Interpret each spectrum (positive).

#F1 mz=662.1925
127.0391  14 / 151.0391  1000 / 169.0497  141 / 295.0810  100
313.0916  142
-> Likely formula C27H32O18 ([M+NH4]+, ion C27H36NO18+). Likely class: Tannins. (p = 0.84). tR 3.5 min.
Fragment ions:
  151.0391 C8H7O3+
  169.0497 C8H9O4+
  295.0810 C14H15O7+
  313.0916 C14H17O8+
Ranked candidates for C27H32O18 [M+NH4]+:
  COc1cc(C(=O)OCC2OC(OC3(CO)OC(CO)C(O)C3OC(=O)c3cc(O)c(O)c(O)c3)C(O)C(O)C2O)ccc1O (in silico), p=0.10
  something else, p=0.90

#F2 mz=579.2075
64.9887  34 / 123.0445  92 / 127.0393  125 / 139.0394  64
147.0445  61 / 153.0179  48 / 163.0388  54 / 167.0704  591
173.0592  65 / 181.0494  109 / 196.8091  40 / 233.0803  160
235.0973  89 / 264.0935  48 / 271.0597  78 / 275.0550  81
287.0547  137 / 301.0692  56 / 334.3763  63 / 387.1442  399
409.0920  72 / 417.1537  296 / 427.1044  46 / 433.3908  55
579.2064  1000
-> Ion formula C28H35O13+; adduct and structure open. (p = 0.98). tR 4.1 min.
Fragment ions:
  123.0445 C7H7O2+
  127.0393 C6H7O3+
  139.0394 C7H7O3+
  147.0445 C9H7O2+
  153.0179 C7H5O4+
  163.0388 C9H7O3+
  167.0704 C9H11O3+
  173.0592 C11H9O2+
  181.0494 C9H9O4+
  233.0803 C13H13O4+
  235.0973 C13H15O4+
  271.0597 C15H11O5+
  275.0550 C14H11O6+
  287.0547 C15H11O6+
  387.1442 C21H23O7+ (loss of C7H12O6)
  417.1537 C22H25O8+ (loss of C6H10O5)
  579.2064 precursor

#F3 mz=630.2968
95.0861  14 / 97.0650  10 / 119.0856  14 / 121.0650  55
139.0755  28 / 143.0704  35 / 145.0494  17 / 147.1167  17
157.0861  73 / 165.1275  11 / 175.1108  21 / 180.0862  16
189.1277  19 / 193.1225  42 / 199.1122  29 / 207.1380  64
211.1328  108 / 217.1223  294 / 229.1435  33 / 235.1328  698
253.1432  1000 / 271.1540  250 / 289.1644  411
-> Likely formula C26H44O16 ([M+NH4]+, ion C26H48NO16+). (p = 0.98). tR 4.0 min.
Fragment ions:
  121.0650 C8H9O+
  157.0861 C8H13O3+
  193.1225 C12H17O2+
  207.1380 C13H19O2+
  211.1328 C12H19O3+
  217.1223 C14H17O2+
  235.1328 C14H19O3+
  253.1432 C14H21O4+
  271.1540 C14H23O5+
  289.1644 C14H25O6+
Ranked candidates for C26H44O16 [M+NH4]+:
  CC(CC=CCC(C)C(CC(=O)O)OC1OC(CO)C(O)C(O)C1O)C(CC(=O)O)OC1OC(CO)C(O)C(O)C1O, p=0.17
  something else, p=0.83

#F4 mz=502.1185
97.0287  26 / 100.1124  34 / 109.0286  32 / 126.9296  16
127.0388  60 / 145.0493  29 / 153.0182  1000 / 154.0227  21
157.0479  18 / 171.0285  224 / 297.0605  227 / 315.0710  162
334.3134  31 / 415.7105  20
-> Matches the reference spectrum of [3,4,5-trihydroxy-6-(3,4,5-trihydroxybenzoyl)oxyoxan-2-yl]methyl 3,4,5-trihydroxybenzoate. Formula C20H20O14, ion [M+NH4]+, structure O=C(OCC1OC(OC(=O)c2cc(O)c(O)c(O)c2)C(O)C(O)C1O)c1cc(O)c(O)c(O)c1. A positional isomer or stereoisomer could give the same spectrum. (Tannins). tR 3.5 min.
Fragment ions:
  97.0287 C5H5O2+
  109.0286 C6H5O2+
  127.0388 C6H7O3+
  145.0493 C6H9O4+
  153.0182 C7H5O4+
  171.0285 C7H7O5+
  297.0605 C13H13O8+
  315.0710 C13H15O9+ (loss of C7H9NO5)

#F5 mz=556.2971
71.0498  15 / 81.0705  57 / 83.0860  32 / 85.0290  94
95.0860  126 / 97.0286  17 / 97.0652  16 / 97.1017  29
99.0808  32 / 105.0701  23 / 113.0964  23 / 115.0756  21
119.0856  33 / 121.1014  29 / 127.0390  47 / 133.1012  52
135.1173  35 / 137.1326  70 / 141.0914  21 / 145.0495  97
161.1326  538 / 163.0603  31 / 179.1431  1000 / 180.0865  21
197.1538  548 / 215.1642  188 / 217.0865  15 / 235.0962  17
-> Likely formula C24H42O13 ([M+NH4]+, ion C24H46NO13+). Likely class: Fatty Acyls. (p = 0.97). tR 4.7 min.
Fragment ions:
  81.0705 C6H9+
  85.0290 C4H5O2+
  95.0860 C7H11+
  127.0390 C6H7O3+
  133.1012 C10H13+
  137.1326 C10H17+
  145.0495 C6H9O4+
  161.1326 C12H17+
  179.1431 C12H19O+
  197.1538 C12H21O2+
  215.1642 C12H23O3+

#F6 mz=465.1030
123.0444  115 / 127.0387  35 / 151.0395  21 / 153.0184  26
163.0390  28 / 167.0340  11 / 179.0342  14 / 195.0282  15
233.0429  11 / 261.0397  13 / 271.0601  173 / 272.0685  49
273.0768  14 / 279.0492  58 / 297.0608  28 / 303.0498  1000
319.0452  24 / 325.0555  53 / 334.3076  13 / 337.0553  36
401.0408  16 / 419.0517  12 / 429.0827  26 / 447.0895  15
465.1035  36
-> Ion formula C21H21O12+; adduct and structure open. Likely class: Flavonoids. (p = 1.00). tR 3.5 min.
Fragment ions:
  123.0444 C7H7O2+
  271.0601 C15H11O5+ (loss of C6H10O7)
  279.0492 C13H11O7+ (loss of C8H10O5)
  303.0498 C15H11O7+ (loss of C6H10O5)
  325.0555 C14H13O9+ (loss of C7H8O3)
  465.1035 precursor

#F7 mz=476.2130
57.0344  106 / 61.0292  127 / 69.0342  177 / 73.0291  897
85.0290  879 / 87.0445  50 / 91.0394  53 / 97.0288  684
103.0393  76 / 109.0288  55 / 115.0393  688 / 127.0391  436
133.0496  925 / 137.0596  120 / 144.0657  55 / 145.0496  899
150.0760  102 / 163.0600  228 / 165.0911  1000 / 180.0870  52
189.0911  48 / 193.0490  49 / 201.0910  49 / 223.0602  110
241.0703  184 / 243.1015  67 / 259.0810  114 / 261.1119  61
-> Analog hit: Glucopyranoside, 2-phenylethyl 2-O-beta-D-xylopyranosyl- | OCC1OC(OCCc2ccccc2)C(OC2OCC(O)C(O)C2O)C(O)C1O | [M+NH4]+ | delta +42.0106 | +C2H2O. Likely C21H30O11, observed as [M+NH4]+. Treat the relationship as a lead only. tR 4.7 min.
Fragment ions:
  57.0344 C3H5O+
  61.0292 C2H5O2+
  69.0342 C4H5O+
  73.0291 C3H5O2+
  85.0290 C4H5O2+
  87.0445 C4H7O2+
  91.0394 C3H7O3+
  97.0288 C5H5O2+
  103.0393 C4H7O3+
  109.0288 C6H5O2+
  115.0393 C5H7O3+
  127.0391 C6H7O3+
  133.0496 C5H9O4+
  145.0496 C6H9O4+
  150.0760 C5H12NO4+
  163.0600 C6H11O5+
  180.0870 C6H14NO5+
  189.0911 C12H13O2+
  193.0490 C10H9O4+
  201.0910 C13H13O2+
  223.0602 C11H11O5+
  241.0703 C11H13O6+
  243.1015 C15H15O3+
  259.0810 C11H15O7+
  261.1119 C15H17O4+

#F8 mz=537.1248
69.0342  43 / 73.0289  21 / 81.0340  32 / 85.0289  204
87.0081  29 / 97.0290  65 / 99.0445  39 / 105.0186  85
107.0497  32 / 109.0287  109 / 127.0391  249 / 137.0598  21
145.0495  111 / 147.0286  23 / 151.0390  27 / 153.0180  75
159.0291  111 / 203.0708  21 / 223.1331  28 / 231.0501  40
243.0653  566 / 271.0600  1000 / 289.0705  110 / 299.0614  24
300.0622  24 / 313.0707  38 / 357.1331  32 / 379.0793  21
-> Likely formula C24H24O14 ([M+H]+, ion C24H25O14+). Likely class: Flavonoids. (p = 1.00). tR 4.3 min.
Fragment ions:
  69.0342 C4H5O+
  85.0289 C4H5O2+
  97.0290 C5H5O2+
  105.0186 C3H5O4+
  109.0287 C6H5O2+
  127.0391 C6H7O3+
  145.0495 C6H9O4+
  153.0180 C7H5O4+
  159.0291 C6H7O5+
  243.0653 C14H11O4+
  271.0600 C15H11O5+
  289.0705 C15H13O6+

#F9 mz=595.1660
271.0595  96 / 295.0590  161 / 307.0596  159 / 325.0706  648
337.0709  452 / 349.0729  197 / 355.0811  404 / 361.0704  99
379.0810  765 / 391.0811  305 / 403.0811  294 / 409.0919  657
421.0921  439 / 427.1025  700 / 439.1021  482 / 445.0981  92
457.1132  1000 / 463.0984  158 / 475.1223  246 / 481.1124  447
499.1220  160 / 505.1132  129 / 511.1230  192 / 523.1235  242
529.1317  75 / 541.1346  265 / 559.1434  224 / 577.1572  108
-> [M+H]+, C27H30O15, O=c1cc(-c2ccc(O)cc2)oc2c(C3OC(CO)C(O)C(O)C3O)c(O)c(C3OC(CO)C(O)C(O)C3O)c(O)c12, Vicenin 2 [level 2] No standard was run, so an isomer is possible. (Phenylpropanoids and polyketides > Flavonoids). tR 3.8 min.
Fragment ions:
  295.0590 C17H11O5+
  307.0596 C18H11O5+
  325.0706 C18H13O6+
  337.0709 C19H13O6+
  355.0811 C19H15O7+
  427.1025 C22H19O9+ (loss of C5H12O6)
  445.0981 C18H21O13+ (loss of C9H10O2)
  457.1132 C23H21O10+ (loss of C4H10O5)
  481.1124 C25H21O10+ (loss of C2H10O5)
  499.1220 C25H23O11+ (loss of C2H8O4)
  505.1132 C27H21O10+ (loss of H10O5)
  511.1230 C26H23O11+ (loss of CH8O4)
  523.1235 C27H23O11+ (loss of H8O4)
  541.1346 C27H25O12+ (loss of 3 H2O)
  559.1434 C27H27O13+ (loss of 2 H2O)

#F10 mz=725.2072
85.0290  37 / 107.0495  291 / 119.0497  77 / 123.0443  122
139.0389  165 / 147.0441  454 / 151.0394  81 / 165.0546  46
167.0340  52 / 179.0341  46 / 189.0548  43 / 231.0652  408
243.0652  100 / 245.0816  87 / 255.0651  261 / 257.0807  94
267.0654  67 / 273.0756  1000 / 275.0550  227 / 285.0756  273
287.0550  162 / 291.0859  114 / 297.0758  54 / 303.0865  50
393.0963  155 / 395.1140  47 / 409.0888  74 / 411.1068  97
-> Likely formula C36H36O16 ([M+H]+, ion C36H37O16+). Likely class: Flavonoids. (p = 1.00). tR 3.2 min.
Fragment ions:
  107.0495 C7H7O+
  119.0497 C8H7O+
  123.0443 C7H7O2+
  139.0389 C7H7O3+
  147.0441 C9H7O2+
  151.0394 C8H7O3+
  165.0546 C9H9O3+
  167.0340 C8H7O4+
  179.0341 C9H7O4+
  189.0548 C11H9O3+
  231.0652 C13H11O4+
  243.0652 C14H11O4+
  245.0816 C14H13O4+
  255.0651 C15H11O4+
  257.0807 C15H13O4+
  267.0654 C16H11O4+
  273.0756 C15H13O5+
  275.0550 C14H11O6+
  285.0756 C16H13O5+
  287.0550 C15H11O6+
  291.0859 C15H15O6+
  297.0758 C17H13O5+
  303.0865 C16H15O6+
  393.0963 C22H17O7+
  395.1140 C22H19O7+
  411.1068 C22H19O8+
Ranked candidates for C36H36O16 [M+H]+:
  OCC1OC(OC2Cc3c(O)cc(O)c(C4c5c(O)cc(O)cc5OC(c5ccc(O)cc5)C4O)c3OC2c2ccc(O)c(O)c2)C(O)C(O)C1O, p=0.09
  OCC1OC(OC2C(c3ccc(O)cc3)Oc3cc(O)cc(O)c3C2c2c(O)cc(O)c3c2OC(c2ccc(O)c(O)c2)C(O)C3)C(O)C(O)C1O, p=0.04
  something else, p=0.87

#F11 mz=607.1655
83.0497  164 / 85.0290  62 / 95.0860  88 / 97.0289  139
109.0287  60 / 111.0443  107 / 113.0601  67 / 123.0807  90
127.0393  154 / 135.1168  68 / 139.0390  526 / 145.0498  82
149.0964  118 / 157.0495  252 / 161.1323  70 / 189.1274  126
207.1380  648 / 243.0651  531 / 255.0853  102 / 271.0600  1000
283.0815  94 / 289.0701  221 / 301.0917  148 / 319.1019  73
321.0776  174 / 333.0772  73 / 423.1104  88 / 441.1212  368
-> Ion formula C28H31O15+; adduct and structure open. (p = 0.98). tR 3.9 min.
Fragment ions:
  83.0497 C5H7O+
  85.0290 C4H5O2+
  95.0860 C7H11+
  97.0289 C5H5O2+
  109.0287 C6H5O2+
  111.0443 C6H7O2+
  113.0601 C6H9O2+
  123.0807 C8H11O+
  127.0393 C6H7O3+
  135.1168 C10H15+
  139.0390 C7H7O3+
  145.0498 C6H9O4+
  149.0964 C10H13O+
  157.0495 C7H9O4+
  161.1323 C12H17+
  189.1274 C13H17O+
  207.1380 C13H19O2+
  243.0651 C14H11O4+
  255.0853 C12H15O6+
  271.0600 C15H11O5+
  283.0815 C13H15O7+
  289.0701 C15H13O6+
  301.0917 C13H17O8+
  319.1019 C13H19O9+
  321.0776 C19H13O5+
  333.0772 C20H13O5+

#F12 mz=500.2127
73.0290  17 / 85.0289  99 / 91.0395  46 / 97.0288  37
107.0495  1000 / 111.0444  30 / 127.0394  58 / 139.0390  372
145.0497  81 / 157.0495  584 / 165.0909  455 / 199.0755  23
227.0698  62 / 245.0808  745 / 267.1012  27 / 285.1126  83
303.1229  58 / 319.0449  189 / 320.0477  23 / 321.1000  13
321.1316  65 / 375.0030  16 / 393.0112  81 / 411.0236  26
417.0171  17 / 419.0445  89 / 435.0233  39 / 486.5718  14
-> Likely formula C23H30O11 ([M+NH4]+, ion C23H34NO11+). (p = 0.98). tR 4.2 min.
Fragment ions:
  85.0289 C4H5O2+
  91.0395 C3H7O3+
  107.0495 C7H7O+
  127.0394 C6H7O3+
  139.0390 C7H7O3+
  145.0497 C6H9O4+
  157.0495 C7H9O4+
  165.0909 C10H13O2+
  227.0698 C14H11O3+
  245.0808 C14H13O4+
  303.1229 C17H19O5+ (loss of C6H15NO6)

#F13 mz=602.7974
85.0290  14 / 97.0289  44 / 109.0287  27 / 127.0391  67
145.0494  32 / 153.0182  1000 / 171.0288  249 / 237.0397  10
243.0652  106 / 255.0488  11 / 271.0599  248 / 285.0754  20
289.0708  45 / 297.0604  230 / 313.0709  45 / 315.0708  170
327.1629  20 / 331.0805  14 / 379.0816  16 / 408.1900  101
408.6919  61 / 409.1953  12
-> Not annotated. tR 4.2 min.

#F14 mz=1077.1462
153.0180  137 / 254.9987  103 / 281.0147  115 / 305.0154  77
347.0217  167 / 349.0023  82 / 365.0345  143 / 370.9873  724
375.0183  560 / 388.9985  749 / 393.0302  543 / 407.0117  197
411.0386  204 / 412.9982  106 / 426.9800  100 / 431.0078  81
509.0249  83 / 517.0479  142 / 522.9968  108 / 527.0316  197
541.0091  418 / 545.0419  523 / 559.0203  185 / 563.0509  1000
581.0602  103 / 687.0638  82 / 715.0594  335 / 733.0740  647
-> No annotation. tR 2.3 min.

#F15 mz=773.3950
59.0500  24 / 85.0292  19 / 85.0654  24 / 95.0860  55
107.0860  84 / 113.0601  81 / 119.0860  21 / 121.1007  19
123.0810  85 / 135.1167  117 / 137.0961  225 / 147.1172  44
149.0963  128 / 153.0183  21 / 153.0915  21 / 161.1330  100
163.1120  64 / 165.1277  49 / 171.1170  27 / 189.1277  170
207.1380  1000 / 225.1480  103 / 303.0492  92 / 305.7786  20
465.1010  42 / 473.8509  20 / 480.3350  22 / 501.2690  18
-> Ion formula C38H61O16+; adduct and structure open. (p = 0.99). tR 3.9 min.
Fragment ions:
  95.0860 C7H11+
  107.0860 C8H11+
  113.0601 C6H9O2+
  123.0810 C8H11O+
  135.1167 C10H15+
  137.0961 C9H13O+
  147.1172 C11H15+
  149.0963 C10H13O+
  161.1330 C12H17+
  163.1120 C11H15O+
  165.1277 C11H17O+
  189.1277 C13H17O+
  207.1380 C13H19O2+
  225.1480 C13H21O3+
  303.0492 C15H11O7+

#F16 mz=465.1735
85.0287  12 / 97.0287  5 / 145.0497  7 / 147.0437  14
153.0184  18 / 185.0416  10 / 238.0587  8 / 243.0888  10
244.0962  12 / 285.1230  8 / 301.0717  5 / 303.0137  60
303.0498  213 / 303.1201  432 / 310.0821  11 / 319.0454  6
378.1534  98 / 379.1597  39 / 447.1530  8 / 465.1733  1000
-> Likely formula C21H30O10 ([M+Na]+, ion C21H30NaO10+). (p = 0.95). tR 4.0 min.
Fragment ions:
  153.0184 C7H5O4+
  303.1201 C15H20NaO5+ (loss of C6H10O5)
  378.1534 C16H26O10+•
  465.1733 precursor

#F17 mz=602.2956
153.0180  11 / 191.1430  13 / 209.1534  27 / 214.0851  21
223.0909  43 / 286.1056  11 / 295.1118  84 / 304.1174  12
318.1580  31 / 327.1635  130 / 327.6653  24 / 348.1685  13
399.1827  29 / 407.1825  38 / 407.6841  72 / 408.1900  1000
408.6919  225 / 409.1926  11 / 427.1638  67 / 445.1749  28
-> Unassigned. tR 4.2 min.

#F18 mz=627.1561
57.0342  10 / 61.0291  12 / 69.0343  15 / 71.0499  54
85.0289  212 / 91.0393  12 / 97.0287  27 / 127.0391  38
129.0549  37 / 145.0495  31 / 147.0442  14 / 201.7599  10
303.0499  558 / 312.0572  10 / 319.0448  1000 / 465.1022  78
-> Likely formula C27H30O17 ([M+H]+, ion C27H31O17+). Likely class: Flavonoids. (p = 0.98). tR 4.2 min.
Fragment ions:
  71.0499 C4H7O+
  85.0289 C4H5O2+
  303.0499 C15H11O7+
  319.0448 C15H11O8+
  465.1022 C21H21O12+ (loss of C6H10O5)

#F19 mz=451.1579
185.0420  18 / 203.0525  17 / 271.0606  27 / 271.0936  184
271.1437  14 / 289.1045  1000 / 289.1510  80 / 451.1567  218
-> Likely formula C20H28O10 ([M+Na]+, ion C20H28NaO10+). (p = 0.98). tR 4.8 min.
Fragment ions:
  271.0936 C14H16NaO4+ (loss of C6H12O6)
  289.1045 C14H18NaO5+ (loss of C6H10O5)
  451.1567 precursor

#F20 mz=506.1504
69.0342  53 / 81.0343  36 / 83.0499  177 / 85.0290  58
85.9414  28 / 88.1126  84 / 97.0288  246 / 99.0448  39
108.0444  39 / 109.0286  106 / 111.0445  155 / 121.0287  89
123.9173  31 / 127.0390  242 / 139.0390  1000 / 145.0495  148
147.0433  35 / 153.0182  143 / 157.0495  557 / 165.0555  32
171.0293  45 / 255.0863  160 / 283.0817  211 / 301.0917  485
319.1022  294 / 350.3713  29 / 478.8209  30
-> Ion formula C20H28NO14+; adduct and structure open. (p = 1.00). tR 2.4 min.
Fragment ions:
  69.0342 C4H5O+
  83.0499 C5H7O+
  85.0290 C4H5O2+
  97.0288 C5H5O2+
  109.0286 C6H5O2+
  111.0445 C6H7O2+
  121.0287 C7H5O2+
  127.0390 C6H7O3+
  139.0390 C7H7O3+
  145.0495 C6H9O4+
  153.0182 C7H5O4+
  157.0495 C7H9O4+
  171.0293 C7H7O5+
  255.0863 C12H15O6+
  283.0817 C13H15O7+
  301.0917 C13H17O8+
  319.1022 C13H19O9+ (loss of C7H9NO5)

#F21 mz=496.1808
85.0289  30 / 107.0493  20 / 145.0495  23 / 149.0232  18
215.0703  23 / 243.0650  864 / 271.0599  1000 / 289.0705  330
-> Likely formula C23H26O11 ([M+NH4]+, ion C23H30NO11+). Likely class: Flavonoids. (p = 0.99). tR 4.1 min.
Fragment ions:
  243.0650 C14H11O4+
  271.0599 C15H11O5+
  289.0705 C15H13O6+

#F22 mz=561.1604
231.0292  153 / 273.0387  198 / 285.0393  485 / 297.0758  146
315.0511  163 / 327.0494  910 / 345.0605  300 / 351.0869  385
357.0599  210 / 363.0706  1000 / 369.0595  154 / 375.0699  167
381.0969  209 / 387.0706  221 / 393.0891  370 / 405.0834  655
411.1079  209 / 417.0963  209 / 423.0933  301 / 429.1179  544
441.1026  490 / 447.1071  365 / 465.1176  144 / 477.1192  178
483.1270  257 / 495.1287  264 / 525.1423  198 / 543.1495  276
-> Likely formula C27H28O13 ([M+H]+, ion C27H29O13+). (p = 0.77). tR 3.7 min.
Fragment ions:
  231.0292 C12H7O5+
  273.0387 C14H9O6+
  285.0393 C15H9O6+
  297.0758 C17H13O5+
  315.0511 C16H11O7+
  327.0494 C17H11O7+
  345.0605 C17H13O8+
  351.0869 C20H15O6+
  357.0599 C18H13O8+
  363.0706 C17H15O9+ (loss of C10H14O4)
  369.0595 C19H13O8+ (loss of C8H16O5)
  375.0699 C18H15O9+ (loss of C9H14O4)
  381.0969 C21H17O7+ (loss of C6H12O6)
  387.0706 C19H15O9+ (loss of C8H14O4)
  405.0834 C19H17O10+ (loss of C8H12O3)
  411.1079 C22H19O8+ (loss of C5H10O5)
  417.0963 C24H17O7+ (loss of C3H12O6)
  423.0933 C19H19O11+ (loss of C8H10O2)
  429.1179 C22H21O9+ (loss of C5H8O4)
  441.1026 C19H21O12+ (loss of C8H8O)
  447.1071 C25H19O8+ (loss of C2H10O5)
  465.1176 C25H21O9+ (loss of C2H8O4)
  477.1192 C26H21O9+ (loss of CH8O4)
  483.1270 C25H23O10+ (loss of C2H6O3)
  495.1287 C26H23O10+ (loss of CH6O3)
  525.1423 C27H25O11+ (loss of 2 H2O)
  543.1495 C27H27O12+ (loss of H2O)

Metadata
Source: Rhus copallinum
Acquired on: Orbitrap Fusion
Setting: botanical garden, adult live plants
Material: leaf
Title: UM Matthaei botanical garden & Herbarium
Tags: Plant peptides
MassIVE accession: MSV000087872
